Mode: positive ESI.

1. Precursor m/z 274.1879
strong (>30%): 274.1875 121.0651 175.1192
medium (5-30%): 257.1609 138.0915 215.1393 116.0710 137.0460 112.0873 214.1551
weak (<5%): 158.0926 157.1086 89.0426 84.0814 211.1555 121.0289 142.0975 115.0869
C11H24N5O3+; most likely C11H23N5O3 as [M+H]+. No structure assigned. Class: Carboxylic acids and derivatives. Retention 0.3 min.
Fragment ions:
  84.0814 = C5H10N+ (loss of C6H14N4O3)
  112.0873 = C5H10N3+ (loss of C6H14N2O3)
  115.0869 = C5H11N2O+ (loss of C6H13N3O2)
  116.0710 = C5H10NO2+ (loss of C6H14N4O)
  121.0289 = C7H5O2+ (loss of C4H19N5O)
  121.0651 = C8H9O+ (loss of C3H15N5O2)
  137.0460 = C5H5N4O+ (loss of C6H19NO2)
  138.0915 = C8H12NO+ (loss of C3H12N4O2)
  142.0975 = C6H12N3O+ (loss of C5H12N2O2)
  157.1086 = C6H13N4O+ (loss of C5H11NO2)
  158.0926 = C6H12N3O2+ (loss of C5H12N2O)
  175.1192 = C6H15N4O2+ (loss of C5H9NO)
  211.1555 = C10H19N4O+ (loss of CH5NO2)
  214.1551 = C10H20N3O2+ (loss of CH4N2O)
  215.1393 = C10H19N2O3+ (loss of CH5N3)
  257.1609 = C11H21N4O3+ (loss of NH3)
  274.1875 = C11H24N5O3+ (precursor)

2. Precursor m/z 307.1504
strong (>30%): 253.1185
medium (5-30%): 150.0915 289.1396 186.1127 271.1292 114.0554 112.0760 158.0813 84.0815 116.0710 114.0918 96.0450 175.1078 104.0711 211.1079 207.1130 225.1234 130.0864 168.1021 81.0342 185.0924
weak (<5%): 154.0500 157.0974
C12H23N2O7+; most likely C12H22N2O7 as [M+H]+. No structure assigned. Class: Carboxylic acids and derivatives. Retention 0.3 min.
Fragment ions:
  81.0342 = C5H5O+
  84.0815 = C5H10N+
  96.0450 = C5H6NO+
  104.0711 = C4H10NO2+
  112.0760 = C6H10NO+ (loss of C6H13NO6)
  114.0554 = C5H8NO2+ (loss of C7H15NO5)
  114.0918 = C6H12NO+ (loss of C6H11NO6)
  116.0710 = C5H10NO2+ (loss of C7H13NO5)
  130.0864 = C6H12NO2+ (loss of C6H11NO5)
  150.0915 = C9H12NO+ (loss of C3H11NO6)
  154.0500 = C7H8NO3+ (loss of C5H15NO4)
  157.0974 = C7H13N2O2+ (loss of C5H10O5)
  158.0813 = C7H12NO3+ (loss of C5H11NO4)
  168.1021 = C9H14NO2+ (loss of C3H9NO5)
  175.1078 = C7H15N2O3+ (loss of C5H8O4)
  185.0924 = C8H13N2O3+ (loss of C4H10O4)
  186.1127 = C9H16NO3+ (loss of C3H7NO4)
  207.1130 = C11H15N2O2+ (loss of CH8O5)
  211.1079 = C10H15N2O3+ (loss of C2H8O4)
  225.1234 = C11H17N2O3+ (loss of CH6O4)
  253.1185 = C12H17N2O4+ (loss of 3 H2O)
  271.1292 = C12H19N2O5+ (loss of 2 H2O)
  289.1396 = C12H21N2O6+ (loss of H2O)

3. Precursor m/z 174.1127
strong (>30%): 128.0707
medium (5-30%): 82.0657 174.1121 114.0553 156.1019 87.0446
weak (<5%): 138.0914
C8H16NO3+; most likely C8H15NO3 as [M+H]+. No structure assigned. Class: Carboxylic acids and derivatives. Retention 0.4 min.
Fragment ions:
  82.0657 = C5H8N+ (loss of C3H8O3)
  87.0446 = C4H7O2+ (loss of C4H9NO)
  114.0553 = C5H8NO2+ (loss of C3H8O)
  128.0707 = C6H10NO2+ (loss of C2H6O)
  138.0914 = C8H12NO+ (loss of 2 H2O)
  156.1019 = C8H14NO2+ (loss of H2O)
  174.1121 = C8H16NO3+ (precursor)
Possible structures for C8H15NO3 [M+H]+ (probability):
  1-(3-hydroxypropyl)pyrrolidine-2-carboxylic acid, O=C(O)C1CCCN1CCCO 0.35
  1-(1-hydroxypropan-2-yl)pyrrolidine-2-carboxylic acid, CC(CO)N1CCCC1C(=O)O 0.04
  none of these 0.61

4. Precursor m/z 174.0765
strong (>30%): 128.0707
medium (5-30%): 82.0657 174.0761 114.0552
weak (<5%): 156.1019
C7H12NO4+; most likely C7H11NO4 as [M+H]+. No structure assigned. Retention 0.4 min.
Fragment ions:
  82.0657 = C5H8N+ (loss of C2H4O4)
  114.0552 = C5H8NO2+ (loss of C2H4O2)
  128.0707 = C6H10NO2+ (loss of CH2O2)
  174.0761 = C7H12NO4+ (precursor)
Possible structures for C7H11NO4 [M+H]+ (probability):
  2,6-Piperidinedicarboxylic acid, O=C(O)C1CCCC(C(=O)O)N1 0.13
  none of these 0.87

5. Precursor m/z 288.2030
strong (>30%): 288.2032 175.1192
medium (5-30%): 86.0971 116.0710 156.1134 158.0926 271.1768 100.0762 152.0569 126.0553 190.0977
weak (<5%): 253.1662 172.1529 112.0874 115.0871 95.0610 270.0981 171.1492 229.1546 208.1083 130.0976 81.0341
Tentative: isoleucylarginine (C12H25N5O3, [M+H]+), CCC(C)C(N)C(=O)NC(CCCN=C(N)N)C(=O)O, or a close isomer. (Carboxylic acids and derivatives). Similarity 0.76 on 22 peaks. Retention 0.4 min.
Fragment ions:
  86.0971 = C5H12N+
  100.0762 = C5H10NO+ (loss of C7H16N4O2)
  112.0874 = C5H10N3+ (loss of C7H16N2O3)
  115.0871 = C5H11N2O+ (loss of C7H15N3O2)
  116.0710 = C5H10NO2+ (loss of C7H16N4O)
  126.0553 = C6H8NO2+ (loss of C6H18N4O)
  130.0976 = C5H12N3O+ (loss of C7H14N2O2)
  156.1134 = C7H14N3O+ (loss of C5H12N2O2)
  158.0926 = C6H12N3O2+ (loss of C6H14N2O)
  175.1192 = C6H15N4O2+ (loss of C6H11NO)
  229.1546 = C11H21N2O3+ (loss of CH5N3)
  253.1662 = C12H21N4O2+ (loss of H2O + NH3)
  288.2032 = C12H26N5O3+ (precursor)

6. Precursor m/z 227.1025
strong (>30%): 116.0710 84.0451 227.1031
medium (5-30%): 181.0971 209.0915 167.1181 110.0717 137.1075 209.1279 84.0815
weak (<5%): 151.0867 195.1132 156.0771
Composition C10H15N2O4+; not identified further. Class: Carboxylic acids and derivatives. Retention 0.4 min.
Fragment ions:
  84.0451 = C4H6NO+ (loss of C6H9NO3)
  84.0815 = C5H10N+ (loss of C5H5NO4)
  116.0710 = C5H10NO2+ (loss of C5H5NO2)
  137.1075 = C8H13N2+ (loss of C2H2O4)
  151.0867 = C8H11N2O+ (loss of C2H4O3)
  181.0971 = C9H13N2O2+ (loss of CH2O2)
  227.1031 = C10H15N2O4+ (precursor)

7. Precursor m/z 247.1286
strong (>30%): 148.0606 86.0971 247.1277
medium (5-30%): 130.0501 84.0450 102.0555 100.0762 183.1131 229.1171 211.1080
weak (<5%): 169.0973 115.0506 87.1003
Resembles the [M+H]+ spectrum of Isoleucylglutamate (CCC(C)C(N)C(=O)NC(CCC(=O)O)C(=O)O, m/z 261.1445); the precursor differs by -CH2. Formula C10H18N2O5, [M+H]+. The link is tentative. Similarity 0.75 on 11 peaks. Retention 0.4 min.
Fragment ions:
  84.0450 = C4H6NO+ (loss of C6H13NO4)
  86.0971 = C5H12N+ (loss of C5H7NO5)
  102.0555 = C4H8NO2+ (loss of C6H11NO3)
  130.0501 = C5H8NO3+ (loss of C5H11NO2)
  148.0606 = C5H10NO4+ (loss of C5H9NO)
  183.1131 = C9H15N2O2+ (loss of CH2O2 + H2O)
  247.1277 = C10H19N2O5+ (precursor)

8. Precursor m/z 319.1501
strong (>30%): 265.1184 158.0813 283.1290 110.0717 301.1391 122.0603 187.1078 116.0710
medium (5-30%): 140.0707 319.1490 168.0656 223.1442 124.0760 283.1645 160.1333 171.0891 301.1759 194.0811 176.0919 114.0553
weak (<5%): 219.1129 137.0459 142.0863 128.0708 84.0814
Best ion formula, uncertain: C13H23N2O7+. Retention 0.4 min.
Fragment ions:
  84.0814 = C5H10N+
  114.0553 = C5H8NO2+
  116.0710 = C5H10NO2+
  122.0603 = C7H8NO+ (loss of C6H15NO6)
  124.0760 = C7H10NO+ (loss of C6H13NO6)
  128.0708 = C6H10NO2+ (loss of C7H13NO5)
  140.0707 = C7H10NO2+ (loss of C6H13NO5)
  142.0863 = C7H12NO2+ (loss of C6H11NO5)
  158.0813 = C7H12NO3+ (loss of C6H11NO4)
  160.1333 = C8H18NO2+ (loss of C5H5NO5)
  168.0656 = C8H10NO3+ (loss of C5H13NO4)
  176.0919 = C7H14NO4+ (loss of C6H9NO3)
  187.1078 = C8H15N2O3+ (loss of C5H8O4)
  194.0811 = C10H12NO3+ (loss of C3H11NO4)
  219.1129 = C12H15N2O2+ (loss of CH8O5)
  223.1442 = C12H19N2O2+ (loss of CH4O5)
  265.1184 = C13H17N2O4+ (loss of 3 H2O)
  283.1290 = C13H19N2O5+ (loss of 2 H2O)
  301.1391 = C13H21N2O6+ (loss of H2O)
  319.1490 = C13H23N2O7+ (precursor)

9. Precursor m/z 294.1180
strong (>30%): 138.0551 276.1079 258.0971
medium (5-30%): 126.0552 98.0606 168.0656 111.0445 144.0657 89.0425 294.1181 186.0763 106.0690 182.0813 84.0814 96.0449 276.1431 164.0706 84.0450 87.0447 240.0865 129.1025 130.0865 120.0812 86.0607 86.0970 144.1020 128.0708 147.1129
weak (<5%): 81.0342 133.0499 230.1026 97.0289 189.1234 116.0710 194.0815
C11H20NO8+; most likely C11H19NO8 as [M+H]+. No structure assigned. Retention 0.4 min.
Fragment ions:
  81.0342 = C5H5O+
  84.0450 = C4H6NO+
  84.0814 = C5H10N+
  86.0607 = C4H8NO+
  86.0970 = C5H12N+
  87.0447 = C4H7O2+
  96.0449 = C5H6NO+ (loss of C6H14O7)
  97.0289 = C5H5O2+ (loss of C6H15NO6)
  98.0606 = C5H8NO+ (loss of C6H12O7)
  111.0445 = C6H7O2+ (loss of C5H13NO6)
  116.0710 = C5H10NO2+ (loss of C6H10O6)
  120.0812 = C8H10N+ (loss of C3H10O8)
  126.0552 = C6H8NO2+ (loss of C5H12O6)
  128.0708 = C6H10NO2+ (loss of C5H10O6)
  130.0865 = C6H12NO2+ (loss of C5H8O6)
  133.0499 = C5H9O4+ (loss of C6H11NO4)
  138.0551 = C7H8NO2+ (loss of C4H12O6)
  144.0657 = C6H10NO3+ (loss of C5H10O5)
  144.1020 = C7H14NO2+ (loss of C4H6O6)
  164.0706 = C9H10NO2+ (loss of C2H10O6)
  168.0656 = C8H10NO3+ (loss of C3H10O5)
  182.0813 = C9H12NO3+ (loss of C2H8O5)
  186.0763 = C8H12NO4+ (loss of C3H8O4)
  194.0815 = C10H12NO3+ (loss of CH8O5)
  230.1026 = C10H16NO5+ (loss of CH2O2 + H2O)
  240.0865 = C11H14NO5+ (loss of 3 H2O)
  258.0971 = C11H16NO6+ (loss of 2 H2O)
  276.1079 = C11H18NO7+ (loss of H2O)
  294.1181 = C11H20NO8+ (precursor)
Possible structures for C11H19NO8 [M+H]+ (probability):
  N-Acetylmuramic Acid, CC(=O)NC1C(O)OC(CO)C(O)C1OC(C)C(=O)O 0.25
  CC(=O)NC1C(O)OC(CO)C(O)C1OC(=O)C(C)O 0.04
  CC(=O)N(C(=O)C(C)O)C1C(O)OC(CO)C(O)C1O (in silico) 0.03
  none of these 0.68

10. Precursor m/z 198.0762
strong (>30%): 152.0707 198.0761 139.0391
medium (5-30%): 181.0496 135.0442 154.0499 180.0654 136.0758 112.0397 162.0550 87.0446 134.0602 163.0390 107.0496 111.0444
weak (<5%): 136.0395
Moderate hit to dopa, NC(Cc1ccc(O)c(O)c1)C(=O)O; C9H11NO4 as [M+H]+. The formula is firmer than the structure. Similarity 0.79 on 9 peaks. Retention 0.4 min.
Fragment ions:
  107.0496 = C7H7O+ (loss of C2H5NO3)
  111.0444 = C6H7O2+ (loss of C3H5NO2)
  134.0602 = C8H8NO+ (loss of CH2O2 + H2O)
  135.0442 = C8H7O2+ (loss of CH5NO2)
  139.0391 = C7H7O3+ (loss of C2H5NO)
  152.0707 = C8H10NO2+ (loss of CH2O2)
  154.0499 = C7H8NO3+ (loss of C2H4O)
  162.0550 = C9H8NO2+ (loss of 2 H2O)
  163.0390 = C9H7O3+ (loss of H2O + NH3)
  180.0654 = C9H10NO3+ (loss of H2O)
  181.0496 = C9H9O4+ (loss of NH3)
  198.0761 = C9H12NO4+ (precursor)

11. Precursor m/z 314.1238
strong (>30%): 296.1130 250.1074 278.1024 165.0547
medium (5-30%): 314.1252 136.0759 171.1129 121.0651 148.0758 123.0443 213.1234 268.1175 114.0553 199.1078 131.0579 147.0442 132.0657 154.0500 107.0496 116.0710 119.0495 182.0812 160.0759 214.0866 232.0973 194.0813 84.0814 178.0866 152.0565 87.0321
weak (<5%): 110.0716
C14H20NO7+; most likely C14H19NO7 as [M+H]+. No structure assigned. Retention 0.4 min.
Fragment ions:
  84.0814 = C5H10N+
  107.0496 = C7H7O+
  114.0553 = C5H8NO2+
  116.0710 = C5H10NO2+ (loss of C9H10O5)
  119.0495 = C8H7O+ (loss of C6H13NO6)
  121.0651 = C8H9O+ (loss of C6H11NO6)
  123.0443 = C7H7O2+ (loss of C7H13NO5)
  132.0657 = C5H10NO3+ (loss of C9H10O4)
  136.0759 = C8H10NO+ (loss of C6H10O6)
  147.0442 = C9H7O2+ (loss of C5H13NO5)
  148.0758 = C9H10NO+ (loss of C5H10O6)
  152.0565 = C4H10NO5+ (loss of C10H10O2)
  154.0500 = C7H8NO3+ (loss of C7H12O4)
  160.0759 = C10H10NO+ (loss of C4H10O6)
  165.0547 = C9H9O3+ (loss of C5H11NO4)
  178.0866 = C10H12NO2+ (loss of C4H8O5)
  182.0812 = C9H12NO3+ (loss of C5H8O4)
  194.0813 = C10H12NO3+ (loss of C4H8O4)
  214.0866 = C13H12NO2+ (loss of CH8O5)
  232.0973 = C13H14NO3+ (loss of CH6O4)
  250.1074 = C13H16NO4+ (loss of CH2O2 + H2O)
  268.1175 = C13H18NO5+ (loss of CH2O2)
  278.1024 = C14H16NO5+ (loss of 2 H2O)
  296.1130 = C14H18NO6+ (loss of H2O)
  314.1252 = C14H20NO7+ (precursor)
Possible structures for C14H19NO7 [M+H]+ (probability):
  O=C(O)C(Cc1ccc(O)cc1)NCC1(O)OCC(O)C1O (in silico) 0.13
  O=C(O)C(Cc1ccc(O)cc1)NCC(=O)C(O)C(O)CO (in silico) 0.06
  none of these 0.81

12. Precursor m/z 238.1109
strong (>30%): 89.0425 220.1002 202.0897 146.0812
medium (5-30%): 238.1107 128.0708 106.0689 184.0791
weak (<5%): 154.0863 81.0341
C9H20NO4S+; most likely C9H19NO4S as [M+H]+. No structure assigned. Class: Organooxygen compounds. Retention 0.4 min.
Fragment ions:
  81.0341 = C5H5O+ (loss of C4H15NO3S)
  89.0425 = C4H9S+ (loss of C5H11NO4)
  106.0689 = C4H12NS+ (loss of C5H8O4)
  128.0708 = C6H10NO2+ (loss of C3H10O2S)
  146.0812 = C6H12NO3+ (loss of C3H8OS)
  154.0863 = C8H12NO2+ (loss of CH8O2S)
  184.0791 = C9H14NOS+ (loss of 3 H2O)
  202.0897 = C9H16NO2S+ (loss of 2 H2O)
  220.1002 = C9H18NO3S+ (loss of H2O)
  238.1107 = C9H20NO4S+ (precursor)
Possible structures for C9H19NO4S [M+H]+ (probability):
  CSCCCNCC(=O)C(O)C(O)CO (in silico) 0.19
  none of these 0.81

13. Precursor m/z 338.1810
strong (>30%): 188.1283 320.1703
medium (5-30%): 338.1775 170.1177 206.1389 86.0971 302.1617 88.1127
Composition C14H28NO8+; not identified further. Retention 0.4 min.
Fragment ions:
  86.0971 = C5H12N+
  88.1127 = C5H14N+
  170.1177 = C9H16NO2+ (loss of C5H12O6)
  188.1283 = C9H18NO3+ (loss of C5H10O5)
  206.1389 = C9H20NO4+ (loss of C5H8O4)
  302.1617 = C14H24NO6+ (loss of 2 H2O)
  320.1703 = C14H26NO7+ (loss of H2O)

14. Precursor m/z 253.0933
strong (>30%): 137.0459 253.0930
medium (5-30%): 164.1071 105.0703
C10H13N4O4+; most likely C10H12N4O4 as [M+H]+. No structure assigned. Retention 0.4 min.
Fragment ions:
  105.0703 = C8H9+ (loss of C2H4N4O4)
  137.0459 = C5H5N4O+ (loss of C5H8O3)
  253.0930 = C10H13N4O4+ (precursor)
Possible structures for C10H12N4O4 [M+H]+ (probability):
  Deoxyinosine, O=c1[nH]cnc2c1ncn2C1CC(O)C(CO)O1 0.19
  none of these 0.81

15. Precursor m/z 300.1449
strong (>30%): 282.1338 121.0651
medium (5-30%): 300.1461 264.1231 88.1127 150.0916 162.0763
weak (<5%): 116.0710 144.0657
C14H22NO6+; most likely C14H21NO6 as [M+H]+. No structure assigned. Retention 0.5 min.
Fragment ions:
  88.1127 = C5H14N+
  116.0710 = C5H10NO2+ (loss of C9H12O4)
  121.0651 = C8H9O+ (loss of C6H13NO5)
  144.0657 = C6H10NO3+ (loss of C8H12O3)
  150.0916 = C9H12NO+ (loss of C5H10O5)
  162.0763 = C6H12NO4+ (loss of C8H10O2)
  264.1231 = C14H18NO4+ (loss of 2 H2O)
  282.1338 = C14H20NO5+ (loss of H2O)
  300.1461 = C14H22NO6+ (precursor)
Possible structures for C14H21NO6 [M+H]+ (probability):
  Oc1ccc(CCNCC2(O)OCC(O)C(O)C2O)cc1 (in silico) 0.06
  OCC1OC(O)(CNCCc2ccc(O)cc2)C(O)C1O (in silico) 0.05
  none of these 0.89

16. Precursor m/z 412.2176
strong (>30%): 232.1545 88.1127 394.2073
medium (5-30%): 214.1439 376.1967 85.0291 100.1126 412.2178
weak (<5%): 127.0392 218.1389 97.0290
Best ion formula, uncertain: C17H34NO10+. Class: Organooxygen compounds. Retention 0.5 min.
Fragment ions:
  85.0291 = C4H5O2+
  88.1127 = C5H14N+
  97.0290 = C5H5O2+
  100.1126 = C6H14N+
  127.0392 = C6H7O3+
  214.1439 = C11H20NO3+ (loss of C6H14O7)
  218.1389 = C10H20NO4+ (loss of C7H14O6)
  232.1545 = C11H22NO4+ (loss of C6H12O6)
  376.1967 = C17H30NO8+ (loss of 2 H2O)
  394.2073 = C17H32NO9+ (loss of H2O)
  412.2178 = C17H34NO10+ (precursor)

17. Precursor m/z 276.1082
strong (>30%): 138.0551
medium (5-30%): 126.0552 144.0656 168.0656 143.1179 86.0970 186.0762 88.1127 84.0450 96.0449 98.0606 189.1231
Composition C11H18NO7+; not identified further. Class: Organooxygen compounds. Retention 0.5 min.
Fragment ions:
  84.0450 = C4H6NO+ (loss of C7H12O6)
  86.0970 = C5H12N+ (loss of C6H6O7)
  88.1127 = C5H14N+ (loss of C6H4O7)
  96.0449 = C5H6NO+ (loss of C6H12O6)
  98.0606 = C5H8NO+ (loss of C6H10O6)
  126.0552 = C6H8NO2+ (loss of C5H10O5)
  138.0551 = C7H8NO2+ (loss of C4H10O5)
  144.0656 = C6H10NO3+ (loss of C5H8O4)
  168.0656 = C8H10NO3+ (loss of C3H8O4)
  186.0762 = C8H12NO4+ (loss of C3H6O3)

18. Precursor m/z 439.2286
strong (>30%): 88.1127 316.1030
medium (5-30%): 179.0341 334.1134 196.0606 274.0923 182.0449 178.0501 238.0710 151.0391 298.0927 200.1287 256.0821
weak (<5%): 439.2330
Unassigned. Retention 0.5 min.

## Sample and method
Organism: Mus musculus
MS platform: Q Exactive
Preparation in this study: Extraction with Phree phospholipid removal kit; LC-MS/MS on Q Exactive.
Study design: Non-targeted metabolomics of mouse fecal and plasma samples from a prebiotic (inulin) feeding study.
This injection: extract: Phree phospholipid removal kit; treatment: inulin prebiotic; material: feces
Study: Plasma and Fecal Samples
Accession: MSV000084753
